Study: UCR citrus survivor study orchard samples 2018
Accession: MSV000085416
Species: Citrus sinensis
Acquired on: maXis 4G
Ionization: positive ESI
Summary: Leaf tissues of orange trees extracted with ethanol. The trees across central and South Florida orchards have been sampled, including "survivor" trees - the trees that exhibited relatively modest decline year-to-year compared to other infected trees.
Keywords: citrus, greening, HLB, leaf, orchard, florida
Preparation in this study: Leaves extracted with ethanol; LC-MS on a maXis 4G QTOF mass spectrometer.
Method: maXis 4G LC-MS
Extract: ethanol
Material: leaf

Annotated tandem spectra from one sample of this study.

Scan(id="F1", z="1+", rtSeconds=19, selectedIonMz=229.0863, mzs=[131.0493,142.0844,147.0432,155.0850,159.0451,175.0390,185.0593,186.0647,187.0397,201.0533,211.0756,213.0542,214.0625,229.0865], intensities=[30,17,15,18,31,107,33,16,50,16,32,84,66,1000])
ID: Composition C14H13O3+; not identified further. (p = 1.00).
Peak assignments: 131.0493 = C9H7O+ (C5H6O2 lost); 147.0432 = C9H7O2+ (C5H6O lost); 155.0850 = C12H11+ (C2H2O3 lost); 175.0390 = C10H7O3+ (C4H6 lost); 185.0593 = C12H9O2+ (C2H4O lost); 187.0397 = C11H7O3+ (C3H6 lost); 201.0533 = C12H9O3+ (C2H4 lost); 211.0756 = C14H11O2+ (H2O lost); 213.0542 = C13H9O3+ (CH4 lost); 214.0625 = C13H10O3+•; 229.0865 = precursor

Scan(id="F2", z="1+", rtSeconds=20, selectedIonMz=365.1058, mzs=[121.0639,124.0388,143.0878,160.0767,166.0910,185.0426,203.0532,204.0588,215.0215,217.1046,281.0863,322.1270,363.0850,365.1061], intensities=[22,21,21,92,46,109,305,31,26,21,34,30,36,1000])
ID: Composition C12H22NaO11+; not identified further. (p = 0.97).
Peak assignments: 121.0639 = C8H9O+; 185.0426 = C6H10NaO5+; 203.0532 = C6H12NaO6+; 217.1046 = C8H18NaO5+; 281.0863 = C10H17O9+ (C2H5NaO2 lost); 365.1061 = precursor

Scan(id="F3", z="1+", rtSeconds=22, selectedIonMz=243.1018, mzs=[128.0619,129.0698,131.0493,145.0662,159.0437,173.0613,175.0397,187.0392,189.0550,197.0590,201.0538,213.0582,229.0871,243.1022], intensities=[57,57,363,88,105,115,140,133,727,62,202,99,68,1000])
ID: Composition C15H15O3+; not identified further. Class: Coumarins and derivatives. (p = 1.00).
Peak assignments: 129.0698 = C10H9+; 131.0493 = C9H7O+; 159.0437 = C10H7O2+ (C5H8O lost); 175.0397 = C10H7O3+ (C5H8 lost); 187.0392 = C11H7O3+ (C4H8 lost); 189.0550 = C11H9O3+ (C4H6 lost); 197.0590 = C13H9O2+ (C2H6O lost); 201.0538 = C12H9O3+ (C3H6 lost); 229.0871 = C14H13O3+ (CH2 lost); 243.1022 = precursor

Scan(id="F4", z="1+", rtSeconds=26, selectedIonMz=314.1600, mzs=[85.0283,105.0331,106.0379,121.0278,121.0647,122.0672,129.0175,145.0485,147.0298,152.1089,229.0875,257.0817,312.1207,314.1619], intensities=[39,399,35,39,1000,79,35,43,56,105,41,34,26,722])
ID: Composition C15H24NO6+; not identified further. (p = 0.96).
Peak assignments: 105.0331 = C7H5O+; 121.0647 = C8H9O+; 145.0485 = C6H9O4+; 314.1619 = precursor

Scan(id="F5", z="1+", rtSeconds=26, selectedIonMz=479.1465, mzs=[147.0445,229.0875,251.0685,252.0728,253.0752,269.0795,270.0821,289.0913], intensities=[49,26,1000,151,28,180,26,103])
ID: Composition C28H24NaO6+; not identified further. Class: Coumarins and derivatives. (p = 0.99).
Peak assignments: 147.0445 = C9H7O2+

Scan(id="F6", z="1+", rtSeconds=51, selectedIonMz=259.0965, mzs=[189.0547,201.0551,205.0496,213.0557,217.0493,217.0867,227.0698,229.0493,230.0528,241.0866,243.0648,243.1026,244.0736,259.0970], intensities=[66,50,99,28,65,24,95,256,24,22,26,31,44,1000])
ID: Composition C15H15O4+; not identified further. Class: Coumarins and derivatives. (p = 1.00).
Peak assignments: 189.0547 = C11H9O3+ (C4H6O lost); 201.0551 = C12H9O3+ (C3H6O lost); 205.0496 = C11H9O4+ (C4H6 lost); 213.0557 = C13H9O3+ (C2H6O lost); 217.0493 = C12H9O4+ (C3H6 lost); 217.0867 = C13H13O3+ (C2H2O lost); 227.0698 = C14H11O3+ (CH4O lost); 229.0493 = C13H9O4+ (C2H6 lost); 241.0866 = C15H13O3+ (H2O lost); 243.0648 = C14H11O4+ (CH4 lost); 244.0736 = C14H12O4+•; 259.0970 = precursor

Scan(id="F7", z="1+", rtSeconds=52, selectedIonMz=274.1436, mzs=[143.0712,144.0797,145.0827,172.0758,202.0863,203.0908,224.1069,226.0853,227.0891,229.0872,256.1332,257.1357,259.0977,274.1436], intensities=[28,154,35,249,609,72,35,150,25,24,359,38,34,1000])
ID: Likely formula C16H19NO3 ([M+H]+, ion C16H20NO3+). Class: Quinolines and derivatives. (p = 0.91).
Possible structures (probability): COc1c(CC2OC2(C)C)c(=O)n(C)c2ccccc12 as [M+H]+: 0.14; Edulinine, COc1c(CC(O)C(C)(C)O)c(=O)n(C)c2ccccc12 as [M+H-H2O]+: 0.11; Orijanone, COc1c(CC(=O)C(C)C)c(=O)n(C)c2ccccc12 as [M+H]+: 0.11; COc1c2c(nc3c(C)cccc13)OC(C(C)(C)O)C2 as [M+H]+ (in silico): 0.06; none of these: 0.58
Peak assignments: 143.0712 = C7H11O3+; 144.0797 = C10H10N+; 172.0758 = C11H10NO+; 202.0863 = C12H12NO2+ (C4H8O lost); 224.1069 = C15H14NO+ (CH6O2 lost); 226.0853 = C14H12NO2+ (C2H8O lost); 229.0872 = C14H13O3+ (C2H7N lost); 256.1332 = C16H18NO2+ (H2O lost); 274.1436 = precursor

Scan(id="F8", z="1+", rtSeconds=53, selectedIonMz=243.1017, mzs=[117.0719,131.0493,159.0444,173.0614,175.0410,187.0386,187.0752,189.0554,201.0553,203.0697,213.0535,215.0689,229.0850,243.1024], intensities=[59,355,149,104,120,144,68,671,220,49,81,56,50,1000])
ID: Composition C15H15O3+; not identified further. Class: Coumarins and derivatives. (p = 1.00).
Peak assignments: 131.0493 = C9H7O+; 159.0444 = C10H7O2+ (C5H8O lost); 187.0386 = C11H7O3+ (C4H8 lost); 187.0752 = C12H11O2+ (C3H4O lost); 189.0554 = C11H9O3+ (C4H6 lost); 201.0553 = C12H9O3+ (C3H6 lost); 203.0697 = C12H11O3+ (C3H4 lost); 213.0535 = C13H9O3+ (C2H6 lost); 215.0689 = C13H11O3+ (C2H4 lost); 229.0850 = C14H13O3+ (CH2 lost); 243.1024 = precursor

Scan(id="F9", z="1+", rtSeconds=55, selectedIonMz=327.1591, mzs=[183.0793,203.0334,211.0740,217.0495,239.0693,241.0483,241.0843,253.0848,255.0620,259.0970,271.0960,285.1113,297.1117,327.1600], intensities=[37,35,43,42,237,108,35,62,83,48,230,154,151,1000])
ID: Likely formula C20H22O4 ([M+H]+, ion C20H23O4+). (p = 0.97).
Possible structures for C20H22O4 [M+H]+ (probability): Dentatin, C=CC(C)(C)c1c2c(c(OC)c3ccc(=O)oc13)C=CC(C)(C)O2: 0.29; C=CC(C)(C)c1c(OC)c2c(c3ccc(=O)oc13)OC(C)(C)C=C2: 0.17; none of these: 0.54
Peak assignments: 183.0793 = C13H11O+; 203.0334 = C11H7O4+; 211.0740 = C14H11O2+; 217.0495 = C12H9O4+; 239.0693 = C15H11O3+ (C5H12O lost); 241.0483 = C14H9O4+ (C6H14 lost); 241.0843 = C15H13O3+ (C5H10O lost); 253.0848 = C16H13O3+ (C4H10O lost); 259.0970 = C15H15O4+ (C5H8 lost); 271.0960 = C16H15O4+ (C4H8 lost); 285.1113 = C17H17O4+ (C3H6 lost); 297.1117 = C18H17O4+ (C2H6 lost); 327.1600 = precursor

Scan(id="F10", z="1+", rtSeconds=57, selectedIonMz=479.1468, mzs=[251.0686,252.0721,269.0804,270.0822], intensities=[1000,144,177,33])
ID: Composition C28H24NaO6+; not identified further. Class: Coumarins and derivatives. (p = 0.99).
Peak assignments: 269.0804 = C16H13O4+

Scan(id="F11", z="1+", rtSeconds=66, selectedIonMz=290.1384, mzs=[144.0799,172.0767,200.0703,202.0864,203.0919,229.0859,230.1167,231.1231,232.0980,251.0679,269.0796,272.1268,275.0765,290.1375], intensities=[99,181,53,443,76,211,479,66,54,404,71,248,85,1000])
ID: Likely formula C16H19NO4 ([M+H]+, ion C16H20NO4+). Class: Quinolines and derivatives. (p = 0.96).
Peak assignments: 144.0799 = C10H10N+; 172.0767 = C11H10NO+; 200.0703 = C12H10NO2+ (C4H10O2 lost); 202.0864 = C12H12NO2+ (C4H8O2 lost); 229.0859 = C14H13O3+ (C2H7NO lost); 230.1167 = C14H16NO2+ (C2H4O2 lost); 232.0980 = C13H14NO3+ (C3H6O lost); 272.1268 = C16H18NO3+ (H2O lost); 290.1375 = precursor

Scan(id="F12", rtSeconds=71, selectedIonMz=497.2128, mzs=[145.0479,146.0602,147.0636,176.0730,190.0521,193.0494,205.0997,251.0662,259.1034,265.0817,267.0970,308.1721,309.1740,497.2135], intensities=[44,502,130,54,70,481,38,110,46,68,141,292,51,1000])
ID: No confident match or formula.

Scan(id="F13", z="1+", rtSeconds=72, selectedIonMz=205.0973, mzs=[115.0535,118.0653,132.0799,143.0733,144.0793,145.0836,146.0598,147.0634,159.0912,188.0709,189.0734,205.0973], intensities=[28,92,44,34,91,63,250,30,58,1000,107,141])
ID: [M+H]+ of Tryptophan (C11H12N2O2); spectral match. C(=O)(O)C(N)Cc1c[nH]c2ccccc12 Could also be O=C(O)CNCc1c[nH]c2ccccc12.
Peak assignments: 115.0535 = C9H7+ (C2H6N2O2 lost); 118.0653 = C8H8N+ (C3H5NO2 lost); 132.0799 = C9H10N+ (C2H3NO2 lost); 146.0598 = C9H8NO+ (C2H5NO lost); 159.0912 = C10H11N2+ (CH2O2 lost); 188.0709 = C11H10NO2+ (NH3 lost); 205.0973 = precursor

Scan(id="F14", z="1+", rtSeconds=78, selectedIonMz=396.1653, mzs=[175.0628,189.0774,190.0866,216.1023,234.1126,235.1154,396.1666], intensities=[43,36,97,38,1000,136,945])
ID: Likely formula C19H25NO8 ([M+H]+, ion C19H26NO8+). (p = 0.90).
Possible structures for C19H25NO8 [M+H]+ (probability): CC(O)Cc1cc(=O)c2cc(OC3OC(CO)C(O)C(O)C3O)ccc2n1C (in silico): 0.12; none of these: 0.88
Peak assignments: 190.0866 = C11H12NO2+; 234.1126 = C13H16NO3+; 396.1666 = precursor

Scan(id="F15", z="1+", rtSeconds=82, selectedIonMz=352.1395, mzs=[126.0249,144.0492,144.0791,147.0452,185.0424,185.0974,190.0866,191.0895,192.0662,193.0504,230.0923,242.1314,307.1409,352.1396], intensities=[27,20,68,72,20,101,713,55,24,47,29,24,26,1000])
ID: Likely formula C17H21NO7 ([M+H]+, ion C17H22NO7+). (p = 0.93).
Possible structures for C17H21NO7 [M+H]+ (probability): Cn1c(=O)cc(COC2OC(CO)C(O)C(O)C2O)c2ccccc21 (in silico): 0.12; Cn1c(COC2OC(CO)C(O)C(O)C2O)cc(=O)c2ccccc21 (in silico): 0.09; none of these: 0.79
Peak assignments: 190.0866 = C11H12NO2+; 193.0504 = C10H9O4+; 352.1396 = precursor

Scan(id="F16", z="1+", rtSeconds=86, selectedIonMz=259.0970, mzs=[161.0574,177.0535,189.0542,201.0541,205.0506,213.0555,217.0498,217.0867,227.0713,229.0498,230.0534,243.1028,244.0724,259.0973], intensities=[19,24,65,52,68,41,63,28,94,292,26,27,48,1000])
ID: Likely formula C15H14O4 ([M+H]+, ion C15H15O4+). Class: Coumarins and derivatives. (p = 0.89).
Possible structures for C15H14O4 [M+H]+ (probability): Xanthoxyletin, COc1c2c(cc3oc(=O)ccc13)OC(C)(C)C=C2: 0.24; 5-Methoxyseselin, COc1cc2c(c3oc(=O)ccc13)C=CC(C)(C)O2: 0.07; none of these: 0.69
Peak assignments: 177.0535 = C10H9O3+ (C5H6O lost); 189.0542 = C11H9O3+ (C4H6O lost); 201.0541 = C12H9O3+ (C3H6O lost); 205.0506 = C11H9O4+ (C4H6 lost); 213.0555 = C13H9O3+ (C2H6O lost); 217.0498 = C12H9O4+ (C3H6 lost); 217.0867 = C13H13O3+ (C2H2O lost); 227.0713 = C14H11O3+ (CH4O lost); 229.0498 = C13H9O4+ (C2H6 lost); 244.0724 = C14H12O4+•; 259.0973 = precursor

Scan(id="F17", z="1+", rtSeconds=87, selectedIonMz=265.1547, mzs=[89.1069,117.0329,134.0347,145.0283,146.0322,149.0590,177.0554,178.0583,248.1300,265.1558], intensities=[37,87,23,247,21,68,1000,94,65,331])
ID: Neutral formula C14H20N2O3 ([M+H]+); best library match Feruloylputrescine, SMILES COc1cc(C=CC(=O)NCCCCN)ccc1O. Class: Cinnamic acids and derivatives.
Peak assignments: 89.1069 = C4H13N2+ (piece *NCCCCN); 117.0329 = C8H5O+; 145.0283 = C9H5O2+; 149.0590 = C9H9O2+ (piece *C=Cc1ccc(O)c(OC)c1); 177.0554 = C10H9O3+ feruloyl acylium; 265.1558 = precursor

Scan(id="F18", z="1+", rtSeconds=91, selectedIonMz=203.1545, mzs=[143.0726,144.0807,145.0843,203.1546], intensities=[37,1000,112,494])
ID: Composition C13H19N2+; not identified further. Class: Indoles and derivatives. (p = 1.00).
Possible structures for C13H19N2 [M]+ (probability): N,N,N-trimethyltryptamine, C[N+](C)(C)CCc1c[nH]c2ccccc12: 0.30; none of these: 0.70
Peak assignments: 144.0807 = C10H10N+ (C3H9N lost); 203.1546 = precursor

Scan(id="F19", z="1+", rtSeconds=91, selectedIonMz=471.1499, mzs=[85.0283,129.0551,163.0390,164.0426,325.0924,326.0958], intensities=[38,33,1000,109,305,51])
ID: Likely formula C21H26O12 ([M+H]+, ion C21H27O12+). (p = 0.98).
Possible structures for C21H26O12 [M+H]+ (probability): CC1OC(OCC2OC(Oc3ccc4ccc(=O)oc4c3)C(O)C(O)C2O)C(O)C(O)C1O: 0.43; CC1OC(OC2C(Oc3ccc4ccc(=O)oc4c3)OC(CO)C(O)C2O)C(O)C(O)C1O: 0.06; none of these: 0.51
Peak assignments: 163.0390 = C9H7O3+; 325.0924 = C15H17O8+

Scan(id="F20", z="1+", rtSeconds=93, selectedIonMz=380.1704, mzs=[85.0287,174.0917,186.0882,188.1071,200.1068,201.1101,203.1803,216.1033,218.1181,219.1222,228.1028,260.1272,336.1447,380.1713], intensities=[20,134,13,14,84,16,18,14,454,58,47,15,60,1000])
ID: Likely formula C19H25NO7 ([M+H]+, ion C19H26NO7+). (p = 0.96).
Peak assignments: 85.0287 = C4H5O2+; 174.0917 = C11H12NO+; 200.1068 = C13H14NO+; 203.1803 = C15H23+; 218.1181 = C13H16NO2+; 228.1028 = C14H14NO2+; 336.1447 = C17H22NO6+ (C2H4O lost); 380.1713 = precursor

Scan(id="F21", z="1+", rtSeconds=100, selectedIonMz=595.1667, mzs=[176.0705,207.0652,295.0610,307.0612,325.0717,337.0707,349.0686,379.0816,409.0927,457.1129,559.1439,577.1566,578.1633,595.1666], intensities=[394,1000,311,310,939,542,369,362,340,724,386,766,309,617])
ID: Composition C27H31O15+; not identified further. (p = 1.00).
Peak assignments: 207.0652 = C11H11O4+; 295.0610 = C17H11O5+; 307.0612 = C18H11O5+; 325.0717 = C18H13O6+; 337.0707 = C19H13O6+; 457.1129 = C23H21O10+; 559.1439 = C27H27O13+ (2 H2O lost); 577.1566 = C27H29O14+ (H2O lost); 578.1633 = C27H30O14+•; 595.1666 = precursor

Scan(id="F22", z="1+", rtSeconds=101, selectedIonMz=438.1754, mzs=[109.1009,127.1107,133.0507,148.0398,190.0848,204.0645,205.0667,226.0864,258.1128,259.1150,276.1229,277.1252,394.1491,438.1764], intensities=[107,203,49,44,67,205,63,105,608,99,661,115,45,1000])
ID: Likely formula C21H27NO9 ([M+H]+, ion C21H28NO9+). Class: Quinolines and derivatives. (p = 0.92).
Peak assignments: 109.1009 = C8H13+; 127.1107 = C8H15O+; 148.0398 = C8H6NO2+; 190.0848 = C11H12NO2+; 204.0645 = C11H10NO3+; 226.0864 = C14H12NO2+; 258.1128 = C15H16NO3+; 276.1229 = C15H18NO4+; 394.1491 = C19H24NO8+ (C2H4O lost); 438.1764 = precursor

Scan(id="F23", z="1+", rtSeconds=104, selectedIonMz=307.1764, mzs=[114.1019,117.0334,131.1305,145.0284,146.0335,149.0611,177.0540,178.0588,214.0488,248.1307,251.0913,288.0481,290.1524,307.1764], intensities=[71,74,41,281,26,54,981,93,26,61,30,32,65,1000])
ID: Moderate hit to Feruloyl agmatine, Oc1ccc(C=CC(=O)NCCCCN=C(N)N)cc1OC; C15H22N4O3 as [M+H]+. The formula is firmer than the structure.
Peak assignments: 114.1019 = C5H12N3+; 117.0334 = C8H5O+; 145.0284 = C9H5O2+; 177.0540 = C10H9O3+; 307.1764 = precursor

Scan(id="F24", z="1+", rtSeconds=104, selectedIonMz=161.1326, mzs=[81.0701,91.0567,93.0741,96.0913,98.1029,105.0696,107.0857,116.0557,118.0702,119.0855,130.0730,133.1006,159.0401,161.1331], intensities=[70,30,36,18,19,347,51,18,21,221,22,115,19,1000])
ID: Composition C12H17+; not identified further. (p = 0.99).
Peak assignments: 81.0701 = C6H9+ (C6H8 lost); 105.0696 = C8H9+ (C4H8 lost); 107.0857 = C8H11+ (C4H6 lost); 119.0855 = C9H11+ (C3H6 lost); 133.1006 = C10H13+ (C2H4 lost); 161.1331 = precursor

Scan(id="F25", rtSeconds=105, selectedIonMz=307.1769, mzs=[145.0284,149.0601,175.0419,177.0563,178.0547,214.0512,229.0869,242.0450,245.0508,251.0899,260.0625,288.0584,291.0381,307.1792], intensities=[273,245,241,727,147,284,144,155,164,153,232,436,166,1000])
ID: Unknown.

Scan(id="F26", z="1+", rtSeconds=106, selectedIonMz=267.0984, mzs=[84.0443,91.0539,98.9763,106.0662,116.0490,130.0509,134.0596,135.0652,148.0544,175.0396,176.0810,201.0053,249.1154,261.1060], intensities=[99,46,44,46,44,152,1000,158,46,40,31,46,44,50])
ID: Likely formula C12H14N2O5 ([M+H]+, ion C12H15N2O5+). Class: Carboxylic acids and derivatives. (p = 0.91).
Possible structures for C12H14N2O5 [M+H]+ (probability): CNc1ccccc1C(=O)NC(CC(=O)O)C(=O)O (in silico): 0.21; none of these: 0.79
Peak assignments: 84.0443 = C4H6NO+; 91.0539 = C7H7+; 116.0490 = C8H6N+; 134.0596 = C8H8NO+

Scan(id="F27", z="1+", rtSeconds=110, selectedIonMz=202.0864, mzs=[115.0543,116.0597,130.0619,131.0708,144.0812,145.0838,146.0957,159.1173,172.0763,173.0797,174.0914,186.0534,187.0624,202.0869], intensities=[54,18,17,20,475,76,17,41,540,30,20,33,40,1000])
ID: Composition C12H12NO2+; not identified further. (p = 0.99).
Peak assignments: 115.0543 = C9H7+ (C3H5NO2 lost); 144.0812 = C10H10N+ (C2H2O2 lost); 172.0763 = C11H10NO+ (CH2O lost); 202.0869 = precursor

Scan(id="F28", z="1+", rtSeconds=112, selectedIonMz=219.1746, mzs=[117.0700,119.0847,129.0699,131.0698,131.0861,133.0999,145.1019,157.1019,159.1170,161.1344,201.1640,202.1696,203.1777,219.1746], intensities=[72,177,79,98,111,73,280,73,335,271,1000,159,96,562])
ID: Composition C15H23O+; not identified further. (p = 1.00).
Peak assignments: 117.0700 = C9H9+; 119.0847 = C9H11+; 131.0861 = C10H11+ (C5H12O lost); 145.1019 = C11H13+ (C4H10O lost); 157.1019 = C12H13+ (C3H10O lost); 159.1170 = C12H15+ (C3H8O lost); 201.1640 = C15H21+ (H2O lost); 219.1746 = precursor

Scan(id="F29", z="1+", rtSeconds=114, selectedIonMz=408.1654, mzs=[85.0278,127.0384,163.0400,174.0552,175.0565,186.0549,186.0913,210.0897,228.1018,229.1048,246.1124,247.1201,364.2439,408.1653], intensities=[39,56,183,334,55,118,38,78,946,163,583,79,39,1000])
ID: Likely formula C20H25NO8 ([M+H]+, ion C20H26NO8+). (p = 0.96).
Peak assignments: 85.0278 = C4H5O2+; 127.0384 = C6H7O3+; 174.0552 = C10H8NO2+; 186.0549 = C11H8NO2+; 228.1018 = C14H14NO2+; 246.1124 = C14H16NO3+; 408.1653 = precursor

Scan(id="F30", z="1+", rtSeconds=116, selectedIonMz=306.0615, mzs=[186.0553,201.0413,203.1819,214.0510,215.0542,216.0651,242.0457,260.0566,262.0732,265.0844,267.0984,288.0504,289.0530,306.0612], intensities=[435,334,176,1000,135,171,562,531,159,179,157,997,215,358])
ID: Likely formula C14H11NO7 ([M+H]+, ion C14H12NO7+). (p = 0.82).
Possible structures for C14H11NO7 [M+H]+ (probability): 2-[(8-methoxy-2-oxochromen-3-yl)amino]but-2-enedioic acid, COc1cccc2cc(NC(=CC(=O)O)C(=O)O)c(=O)oc12: 0.08; 2-[(6-methoxy-2-oxochromen-3-yl)amino]but-2-enedioic acid, COc1ccc2oc(=O)c(NC(=CC(=O)O)C(=O)O)cc2c1: 0.03; none of these: 0.89
Peak assignments: 186.0553 = C11H8NO2+; 201.0413 = C11H7NO3+•; 214.0510 = C12H8NO3+ (C2H4O4 lost); 216.0651 = C12H10NO3+ (C2H2O4 lost); 242.0457 = C13H8NO4+ (CH2O2 + H2O lost); 260.0566 = C13H10NO5+ (CH2O2 lost); 288.0504 = C14H10NO6+ (H2O lost); 306.0612 = precursor

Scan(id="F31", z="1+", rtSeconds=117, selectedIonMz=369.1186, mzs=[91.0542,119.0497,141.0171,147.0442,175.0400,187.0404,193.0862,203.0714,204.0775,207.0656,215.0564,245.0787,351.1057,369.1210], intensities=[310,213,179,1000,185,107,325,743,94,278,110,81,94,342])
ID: Composition C17H21O9+; not identified further. (p = 1.00).
Peak assignments: 91.0542 = C7H7+; 119.0497 = C8H7O+; 141.0171 = C6H5O4+; 147.0442 = C9H7O2+; 175.0400 = C10H7O3+; 193.0862 = C11H13O3+; 203.0714 = C12H11O3+; 207.0656 = C11H11O4+; 351.1057 = C17H19O8+ (H2O lost); 369.1210 = precursor

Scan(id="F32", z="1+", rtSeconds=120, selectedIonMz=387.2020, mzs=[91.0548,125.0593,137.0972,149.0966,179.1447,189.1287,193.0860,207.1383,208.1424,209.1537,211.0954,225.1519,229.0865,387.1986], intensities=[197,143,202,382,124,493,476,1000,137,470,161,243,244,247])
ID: Likely formula C19H30O8 ([M+H]+, ion C19H31O8+). (p = 0.92).
Peak assignments: 91.0548 = C7H7+; 125.0593 = C7H9O2+; 149.0966 = C10H13O+; 193.0860 = C11H13O3+; 207.1383 = C13H19O2+; 209.1537 = C13H21O2+; 211.0954 = C11H15O4+; 387.1986 = precursor

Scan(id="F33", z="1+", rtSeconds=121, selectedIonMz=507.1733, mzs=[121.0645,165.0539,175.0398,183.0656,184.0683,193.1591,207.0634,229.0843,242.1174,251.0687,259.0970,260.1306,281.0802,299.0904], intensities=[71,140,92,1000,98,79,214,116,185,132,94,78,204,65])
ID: Likely formula C21H30O14 ([M+H]+, ion C21H31O14+). Class: Organooxygen compounds. (p = 0.97).
Peak assignments: 121.0645 = C8H9O+; 165.0539 = C9H9O3+; 175.0398 = C10H7O3+; 183.0656 = C9H11O4+; 193.1591 = C13H21O+; 229.0843 = C14H13O3+; 251.0687 = C16H11O3+; 259.0970 = C15H15O4+
